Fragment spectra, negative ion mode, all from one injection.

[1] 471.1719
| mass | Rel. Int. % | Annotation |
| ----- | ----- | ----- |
| 59.0138 | 100.0 | C2H3O2- |
| 71.0138 | 68.5 | C3H3O2- |
| 85.0294 | 9.7 | C4H5O2- |
| 89.0244 | 81.4 | C3H5O3- |
| 101.0243 | 27.5 | C4H5O3- |
| 113.0244 | 24.4 | C5H5O3- |
| 119.0350 | 26.8 | C4H7O4- |
| 143.0350 | 7.5 | C6H7O4- |
| 149.0456 | 5.0 | C5H9O5- |
| 161.0455 | 7.2 | C6H9O5- |
| 179.0350 | 5.4 | C9H7O4- |
| 179.0561 | 41.9 | C6H11O6- |
Result: Composition C18H31O14-; not identified further. Likely class: Organooxygen compounds. Estimated probability 1.00. Collision energy 27.5.

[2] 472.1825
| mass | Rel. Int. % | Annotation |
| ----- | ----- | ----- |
| 59.0138 | 80.7 | C2H3O2- |
| 71.0138 | 19.3 | C3H3O2- |
| 73.0295 | 34.4 | C3H5O2- |
| 84.9511 | 5.6 |  |
| 85.0295 | 8.7 | C4H5O2- |
| 87.0088 | 33.7 | C3H3O3- |
| 89.0245 | 29.4 | C3H5O3- |
| 101.0245 | 60.8 | C4H5O3- |
| 103.0401 | 25.7 | C4H7O3- |
| 115.0402 | 11.4 | C5H7O3- |
| 119.0352 | 14.4 | C4H7O4- |
| 131.0351 | 9.0 | C5H7O4- |
| 143.0349 | 10.8 | C6H7O4- |
| 145.0506 | 8.0 | C6H9O4- |
| 163.0613 | 100.0 | C6H11O5- |
| 205.0717 | 30.8 | C8H13O6- |
| 265.0929 | 9.4 | C10H17O8- |
| 429.1761 | 13.5 | C20H29O10- loss of HNCO |
Result: Ion C21H30NO11-, likely [M-H]- of C21H31NO11; structure open. Estimated probability 0.93. Collision energy 27.5.

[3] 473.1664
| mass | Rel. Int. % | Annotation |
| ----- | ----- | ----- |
| 59.0138 | 31.3 | C2H3O2- |
| 71.0138 | 7.8 | C3H3O2- |
| 73.0294 | 7.4 | C3H5O2- |
| 85.0294 | 6.1 | C4H5O2- |
| 93.0346 | 8.0 | C6H5O- |
| 101.0244 | 6.1 | C4H5O3- |
| 119.0503 | 8.0 | C8H7O- |
| 121.0295 | 18.8 | C7H5O2- |
| 121.0660 | 10.1 | C8H9O- |
| 147.0452 | 28.2 | C9H7O2- |
| 163.0402 | 6.9 | C9H7O3- |
| 163.0610 | 4.1 | C6H11O5- |
| 165.0556 | 100.0 | C9H9O3- |
| 169.0146 | 4.4 | C7H5O5- |
| 300.9987 | 4.7 |  |
| 473.1661 | 94.9 | precursor |
Result: Ion C21H29O12-, likely [M-H]- of C21H30O12; structure open. Estimated probability 0.93. Collision energy 27.5.

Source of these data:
Organism listed for the study: Bergenia purpurascens
Mass spectrometer: Q Exactive
Title: Reference metabolome of Bergenia purpurascens, several tissues, redundant spectra removed
